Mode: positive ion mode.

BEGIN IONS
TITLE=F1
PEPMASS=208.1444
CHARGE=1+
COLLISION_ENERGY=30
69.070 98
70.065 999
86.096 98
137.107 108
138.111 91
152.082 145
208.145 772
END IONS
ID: Best ion formula, uncertain: C11H18N3O+.
Assigned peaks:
  208.145: C11H18N3O+ (precursor)
  152.082: C7H10N3O+ (loss of C4H8)
  137.107: C8H13N2+ (loss of C3H5NO)
  86.096: C5H12N+
  70.065: C4H8N+
  69.070: C5H9+

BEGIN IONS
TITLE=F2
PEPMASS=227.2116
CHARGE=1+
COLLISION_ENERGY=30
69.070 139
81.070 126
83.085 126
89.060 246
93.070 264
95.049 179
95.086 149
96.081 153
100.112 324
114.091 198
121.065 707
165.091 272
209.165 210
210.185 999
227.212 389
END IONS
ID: Best ion formula, uncertain: C13H27N2O+.
Assigned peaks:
  227.212: C13H27N2O+ (precursor)
  210.185: C13H24NO+ (loss of NH3)
  121.065: C8H9O+
  114.091: C6H12NO+
  100.112: C6H14N+
  96.081: C6H10N+
  95.086: C7H11+
  95.049: C6H7O+
  93.070: C7H9+
  83.085: C6H11+
  81.070: C6H9+
  69.070: C5H9+

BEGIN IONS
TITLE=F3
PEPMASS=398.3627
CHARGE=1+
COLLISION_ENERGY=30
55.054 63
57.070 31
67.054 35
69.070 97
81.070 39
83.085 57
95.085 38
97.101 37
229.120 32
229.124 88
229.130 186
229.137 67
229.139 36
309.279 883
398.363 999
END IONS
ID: Composition C24H48NO3+; not identified further. Likely class: Fatty Acyls.
Structure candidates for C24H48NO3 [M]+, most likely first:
  CCCCCCCCC=CCCCCCCCC(=O)OCC[N+](C)(C)CCO (46%)
  none of these (54%)
Assigned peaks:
  398.363: C24H48NO3+ (precursor)
  309.279: C20H37O2+ (loss of C4H11NO)
  97.101: C7H13+
  95.085: C7H11+
  83.085: C6H11+
  81.070: C6H9+
  69.070: C5H9+
  55.054: C4H7+

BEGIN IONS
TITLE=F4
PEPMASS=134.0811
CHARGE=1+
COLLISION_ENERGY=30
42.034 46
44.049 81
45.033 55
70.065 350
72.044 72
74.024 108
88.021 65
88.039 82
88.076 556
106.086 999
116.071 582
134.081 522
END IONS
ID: [M+H]+ of N,N-Bis(2-hydroxyethyl)formamide (C5H11NO3); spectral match. O=CN(CCO)CCO. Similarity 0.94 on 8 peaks.
Assigned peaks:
  134.081: C5H12NO3+ (precursor)
  116.071: C5H10NO2+ (loss of H2O)
  106.086: C4H12NO2+ (loss of CO)
  88.076: C4H10NO+ (loss of CH2O2)
  72.044: C3H6NO+ (loss of C2H6O2)
  70.065: C4H8N+ (loss of CH2O2 + H2O)
  45.033: C2H5O+ (loss of C3H7NO2)
  44.049: C2H6N+ (loss of C3H6O3)
  42.034: C2H4N+ (loss of C3H8O3)

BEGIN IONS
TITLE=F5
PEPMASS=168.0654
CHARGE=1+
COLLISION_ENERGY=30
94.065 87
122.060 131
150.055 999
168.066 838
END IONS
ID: Likely formula C8H9NO3 ([M+H]+, ion C8H10NO3+). Likely class: Pyridines and derivatives.
Structure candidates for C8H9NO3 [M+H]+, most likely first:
  Pyridoxal, Cc1ncc(CO)c(C=O)c1O (15%)
  none of these (85%)
Assigned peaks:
  168.066: C8H10NO3+ (precursor)
  150.055: C8H8NO2+ (loss of H2O)
  122.060: C7H8NO+ (loss of CH2O2)
  94.065: C6H8N+ (loss of C2H2O3)

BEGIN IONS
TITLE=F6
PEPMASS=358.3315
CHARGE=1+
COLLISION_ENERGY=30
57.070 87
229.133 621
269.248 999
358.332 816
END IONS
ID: Composition C21H44NO3+; not identified further.
Assigned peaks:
  358.332: C21H44NO3+ (precursor)
  269.248: C17H33O2+ (loss of C4H11NO)
  57.070: C4H9+

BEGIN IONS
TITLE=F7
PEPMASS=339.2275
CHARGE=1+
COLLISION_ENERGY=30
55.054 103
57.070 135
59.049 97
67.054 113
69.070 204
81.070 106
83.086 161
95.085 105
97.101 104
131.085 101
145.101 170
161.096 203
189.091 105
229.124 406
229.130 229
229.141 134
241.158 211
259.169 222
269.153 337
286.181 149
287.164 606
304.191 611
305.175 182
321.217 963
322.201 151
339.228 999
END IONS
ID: Composition C18H31N2O4+; not identified further.
Assigned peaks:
  339.228: C18H31N2O4+ (precursor)
  322.201: C18H28NO4+ (loss of NH3)
  321.217: C18H29N2O3+ (loss of H2O)
  304.191: C18H26NO3+ (loss of H2O + NH3)
  286.181: C18H24NO2+ (loss of 2 H2O + NH3)
  259.169: C17H23O2+ (loss of CH8N2O2)
  241.158: C17H21O+ (loss of CH10N2O3)
  161.096: C11H13O+
  145.101: C11H13+
  131.085: C10H11+
  97.101: C7H13+
  95.085: C7H11+
  83.086: C6H11+
  81.070: C6H9+
  69.070: C5H9+
  67.054: C5H7+
  59.049: C3H7O+
  57.070: C4H9+
  55.054: C4H7+

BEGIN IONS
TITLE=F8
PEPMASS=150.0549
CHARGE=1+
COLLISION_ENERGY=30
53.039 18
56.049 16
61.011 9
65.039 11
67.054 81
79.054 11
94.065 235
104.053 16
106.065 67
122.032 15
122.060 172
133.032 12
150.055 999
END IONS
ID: Composition C8H8NO2+; not identified further. Likely class: Pyridines and derivatives.
Assigned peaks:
  150.055: C8H8NO2+ (precursor)
  122.060: C7H8NO+ (loss of CO)
  106.065: C7H8N+ (loss of CO2)
  94.065: C6H8N+ (loss of C2O2)
  79.054: C6H7+ (loss of C2HNO2)
  67.054: C5H7+ (loss of C3HNO2)
  65.039: C5H5+ (loss of C3H3NO2)
  53.039: C4H5+ (loss of C4H3NO2)

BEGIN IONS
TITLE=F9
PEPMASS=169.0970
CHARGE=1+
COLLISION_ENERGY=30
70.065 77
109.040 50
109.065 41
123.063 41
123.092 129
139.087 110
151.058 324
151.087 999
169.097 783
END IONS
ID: Likely formula C8H12N2O2 ([M+H]+, ion C8H13N2O2+).
Assigned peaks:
  169.097: C8H13N2O2+ (precursor)
  151.087: C8H11N2O+ (loss of H2O)
  139.087: C7H11N2O+ (loss of CH2O)
  123.092: C7H11N2+ (loss of CH2O2)
  109.065: C7H9O+ (loss of CH4N2O)
  109.040: C5H5N2O+ (loss of C3H8O)
  70.065: C4H8N+ (loss of C4H5NO2)

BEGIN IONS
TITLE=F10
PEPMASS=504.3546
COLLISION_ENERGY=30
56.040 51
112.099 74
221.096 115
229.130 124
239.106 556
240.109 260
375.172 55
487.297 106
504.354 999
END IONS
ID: Not annotated.

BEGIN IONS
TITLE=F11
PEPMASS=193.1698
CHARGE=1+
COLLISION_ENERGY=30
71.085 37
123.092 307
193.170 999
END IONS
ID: Composition C12H21N2+; not identified further.
Assigned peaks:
  193.170: C12H21N2+ (precursor)
  123.092: C7H11N2+ (loss of C5H10)
  71.085: C5H11+

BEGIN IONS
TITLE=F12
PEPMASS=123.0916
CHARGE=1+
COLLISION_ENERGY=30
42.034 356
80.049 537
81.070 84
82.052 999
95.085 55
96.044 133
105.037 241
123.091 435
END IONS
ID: Composition C7H11N2+; not identified further.
Assigned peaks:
  123.091: C7H11N2+ (precursor)
  81.070: C6H9+ (loss of CH2N2)
  80.049: C5H6N+ (loss of C2H5N)
  42.034: C2H4N+ (loss of C5H7N)

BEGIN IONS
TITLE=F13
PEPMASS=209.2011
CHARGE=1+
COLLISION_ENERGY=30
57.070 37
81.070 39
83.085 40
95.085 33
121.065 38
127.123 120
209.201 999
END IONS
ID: Composition C13H25N2+; not identified further.
Assigned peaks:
  209.201: C13H25N2+ (precursor)
  127.123: C7H15N2+ (loss of C6H10)
  95.085: C7H11+
  83.085: C6H11+
  81.070: C6H9+
  57.070: C4H9+

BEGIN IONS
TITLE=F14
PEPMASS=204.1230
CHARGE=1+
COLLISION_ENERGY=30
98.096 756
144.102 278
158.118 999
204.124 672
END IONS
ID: Composition C9H18NO4+; not identified further. Likely class: Carboxylic acids and derivatives.
Assigned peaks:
  204.124: C9H18NO4+ (precursor)
  158.118: C8H16NO2+ (loss of CH2O2)
  144.102: C7H14NO2+ (loss of C2H4O2)
  98.096: C6H12N+

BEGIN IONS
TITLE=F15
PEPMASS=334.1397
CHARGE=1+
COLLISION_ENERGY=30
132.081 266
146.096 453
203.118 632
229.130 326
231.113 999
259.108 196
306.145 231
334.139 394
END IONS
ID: Likely formula C16H19N3O5 ([M+H]+, ion C16H20N3O5+).
Structure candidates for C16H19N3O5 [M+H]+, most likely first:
  CC(=O)NCC1CN(c2ccc(N3CCOCC3=O)cc2)C(=O)O1 (20%)
  CC(=O)NCC1CN(c2ccc3c(c2)OCC(C)N3C=O)C(=O)O1 (7%)
  NC(=O)C1CN(c2ccc3c(c2)CCN(C(=O)CO)CC3)C(=O)O1 (6%)
  N-[3-(7-methoxy-1H-indol-1-yl)propanoyl]glycylglycine, COc1cccc2ccn(CCC(=O)NCC(=O)NCC(=O)O)c12 (5%)
  none of these (62%)
Assigned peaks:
  334.139: C16H20N3O5+ (precursor)
  306.145: C15H20N3O4+ (loss of CO)
  259.108: C14H15N2O3+ (loss of C2H5NO2)
  231.113: C13H15N2O2+
  203.118: C12H15N2O+
  146.096: C10H12N+
  132.081: C9H10N+

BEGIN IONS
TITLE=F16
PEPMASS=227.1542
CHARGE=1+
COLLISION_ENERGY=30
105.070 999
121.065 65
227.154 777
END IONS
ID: Composition C15H19N2+; not identified further.
Structure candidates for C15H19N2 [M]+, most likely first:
  4-(dimethylamino)-1-[(3-methylphenyl)methyl]pyridin-1-ium, Cc1cccc(C[n+]2ccc(N(C)C)cc2)c1 (30%)
  Cc1ccccc1C[n+]1ccc(N(C)C)cc1 (30%)
  none of these (40%)
Assigned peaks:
  227.154: C15H19N2+ (precursor)
  105.070: C8H9+

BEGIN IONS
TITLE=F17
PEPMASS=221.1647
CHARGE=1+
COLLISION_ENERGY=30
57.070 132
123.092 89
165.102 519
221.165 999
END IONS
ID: Likely formula C13H20N2O ([M+H]+, ion C13H21N2O+).
Assigned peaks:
  221.165: C13H21N2O+ (precursor)
  165.102: C9H13N2O+ (loss of C4H8)
  123.092: C7H11N2+ (loss of C6H10O)
  57.070: C4H9+

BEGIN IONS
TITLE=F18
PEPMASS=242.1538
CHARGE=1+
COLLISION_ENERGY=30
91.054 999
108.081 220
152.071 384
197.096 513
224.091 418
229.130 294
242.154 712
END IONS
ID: Composition C16H20NO+; not identified further.
Assigned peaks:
  242.154: C16H20NO+ (precursor)
  197.096: C14H13O+ (loss of C2H7N)
  108.081: C7H10N+
  91.054: C7H7+
